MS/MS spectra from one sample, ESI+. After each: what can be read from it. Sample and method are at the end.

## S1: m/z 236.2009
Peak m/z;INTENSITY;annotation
71.9519;0.04;
81.0699;0.04;C6H9+
95.0493;0.02;C6H7O+
95.0855;0.08;C7H11+
107.0852;0.02;C8H11+
109.1008;0.02;C8H13+
119.0854;0.02;C9H11+
213.0116;0.05;
218.1902;0.10;C15H24N+ (loss of H2O)
236.2007;1.00;C15H26NO+ (precursor)
Composition C15H26NO+; not identified further. RT 263 s.

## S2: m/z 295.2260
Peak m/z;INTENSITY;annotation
67.0546;0.71;C5H7+
69.0702;0.39;C5H9+
81.0699;1.00;C6H9+
93.0699;0.60;C7H9+
95.0854;0.94;C7H11+
109.1012;0.81;C8H13+
111.0802;0.46;C7H11O+
147.1167;0.42;C11H15+
161.1322;0.44;C12H17+
277.2146;0.90;
Composition C18H31O3+; not identified further. RT 272 s.

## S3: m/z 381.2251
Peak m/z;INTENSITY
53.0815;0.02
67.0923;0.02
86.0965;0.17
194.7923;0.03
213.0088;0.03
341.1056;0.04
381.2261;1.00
No confident match or formula. RT 270 s.

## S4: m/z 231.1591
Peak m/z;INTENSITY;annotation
69.0702;0.44;C5H9+
81.0700;0.39;C6H9+
83.0856;0.58;C6H11+
93.0699;0.43;C7H9+
97.0648;0.30;C6H9O+
105.9629;0.27;
107.0854;0.34;C8H11+
149.1325;1.00;C11H17+ (loss of CH6O4)
167.1431;0.40;C11H19O+ (loss of CH2O2 + H2O)
231.1575;0.50;C12H23O4+ (precursor)
Tentative: Dodecanedioic acid (C12H22O4, [M+H]+), O=C(O)CCCCCCCCCCC(=O)O, or a close isomer. Chain, branch and double-bond positions are not determined. Belongs to Lipids and lipid-like molecules / Fatty Acyls. RT 273 s.

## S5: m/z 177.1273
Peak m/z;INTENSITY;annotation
88.0216;0.33;
91.0541;0.30;C7H7+ (loss of C5H10O)
93.0697;0.27;C7H9+ (loss of C5H8O)
95.0854;0.13;C7H11+ (loss of C5H6O)
107.0852;0.52;C8H11+ (loss of C4H6O)
119.0492;0.44;C8H7O+ (loss of C4H10)
121.1014;0.39;C9H13+ (loss of C3H4O)
131.0854;0.28;C10H11+ (loss of C2H6O)
135.0802;0.33;C9H11O+ (loss of C3H6)
177.1272;1.00;C12H17O+ (precursor)
Composition C12H17O+; not identified further. RT 281 s.

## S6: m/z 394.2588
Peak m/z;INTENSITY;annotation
312.1960;0.05;C20H26NO2+ (loss of C2H10O3)
344.2222;0.21;C21H30NO3+ (loss of CH6O2)
345.2249;0.02;
362.2330;0.05;C21H32NO4+ (loss of CH4O)
376.2484;1.00;C22H34NO4+ (loss of H2O)
377.2519;0.11;
394.2593;0.30;C22H36NO5+ (precursor)
Ion C22H36NO5+, likely [M+H]+ of C22H35NO5; structure open. Likely class: Prenol lipids. RT 268 s.

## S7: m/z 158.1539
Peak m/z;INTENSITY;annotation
57.0340;0.02;C3H5O+
57.0704;0.09;C4H9+
71.0858;0.03;C5H11+ (loss of C4H9NO)
74.0603;0.06;C3H8NO+ (loss of C6H12)
76.9331;0.02;
88.0757;0.21;C4H10NO+ (loss of C5H10)
102.0913;0.26;C5H12NO+ (loss of C4H8)
116.1068;0.02;C6H14NO+ (loss of C3H6)
117.9595;0.06;
158.1540;1.00;C9H20NO+ (precursor)
Ion C9H20NO+, likely [M+H]+ of C9H19NO; structure open. RT 275 s.

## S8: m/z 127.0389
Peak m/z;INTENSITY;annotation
53.0391;0.14;C4H5+ (loss of C2H2O3)
55.0184;0.03;
71.0494;0.05;C4H7O+ (loss of C2O2)
81.0336;0.53;C5H5O+ (loss of CH2O2)
82.0369;0.02;
84.9598;0.03;
99.0440;1.00;C5H7O2+ (loss of CO)
100.0473;0.04;
Composition C6H7O3+; not identified further. RT 265 s.

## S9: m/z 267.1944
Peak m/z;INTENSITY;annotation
67.0546;0.41;C5H7+
81.0699;0.46;C6H9+
93.0698;0.87;C7H9+
95.0854;0.55;C7H11+
121.1012;0.81;C9H13+
133.1012;0.59;C10H13+
147.1167;0.44;C11H15+
249.1845;0.99;C16H25O2+ (loss of H2O)
250.1780;0.47;
267.1938;1.00;C16H27O3+ (precursor)
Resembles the [M+H-2H2O]+ spectrum of FA 18:2;O3 (m/z 293.2111); the precursor differs by -C2H2. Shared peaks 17, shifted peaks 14. Ion formula C16H27O3+. Treat the relationship as a lead only. RT 277 s.

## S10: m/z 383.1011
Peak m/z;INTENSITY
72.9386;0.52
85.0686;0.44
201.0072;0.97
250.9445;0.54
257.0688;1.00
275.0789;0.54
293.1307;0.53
No annotation. RT 267 s.

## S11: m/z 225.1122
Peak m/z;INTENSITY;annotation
67.0545;0.11;C5H7+
81.0336;0.23;C5H5O+
81.0701;0.12;C6H9+
95.0854;0.13;C7H11+
113.9638;0.13;
123.0440;0.62;C7H7O2+
141.9587;0.11;
165.1273;0.15;
179.1065;1.00;C11H15O2+ (loss of CH2O2)
225.1124;0.33;C12H17O4+ (precursor)
Ion C12H17O4+, likely [M+H]+ of C12H16O4; structure open. RT 272 s.
Candidates for C12H16O4 [M+H]+, with the chance of each: Olivetolcarboxylic acid, CCCCCc1cc(O)cc(O)c1C(=O)O (12%); 2-hydroxy-5-butoxyphenylacetic acid, CCCCOc1ccc(O)c(CC(=O)O)c1 (9%); not listed (79%)

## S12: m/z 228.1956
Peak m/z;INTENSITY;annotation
55.0548;0.24;C4H7+
67.0545;0.34;C5H7+
69.0702;0.27;C5H9+
81.0701;0.43;C6H9+
83.0856;0.40;C6H11+
95.0855;1.00;C7H11+
109.1012;0.64;C8H13+
119.0854;0.22;C9H11+
133.1009;0.26;C10H13+ (loss of C3H13NO2)
175.1481;0.62;C13H19+ (loss of 2 H2O + NH3)
Composition C13H26NO2+; not identified further. Likely class: Fatty Acyls. RT 275 s.

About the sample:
Organism or sample type: Mus musculus
Mass spectrometer: Q Exactive
Treatment: control (no sleep deprivation)
Strain: C57BL/6N
Method: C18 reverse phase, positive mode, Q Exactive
Health: healthy
Extract: methanol-water (4:1)
Material: serum
Study: ONR Primary - plasma
Tags: sleep, GNPS, plasma, metabolomics
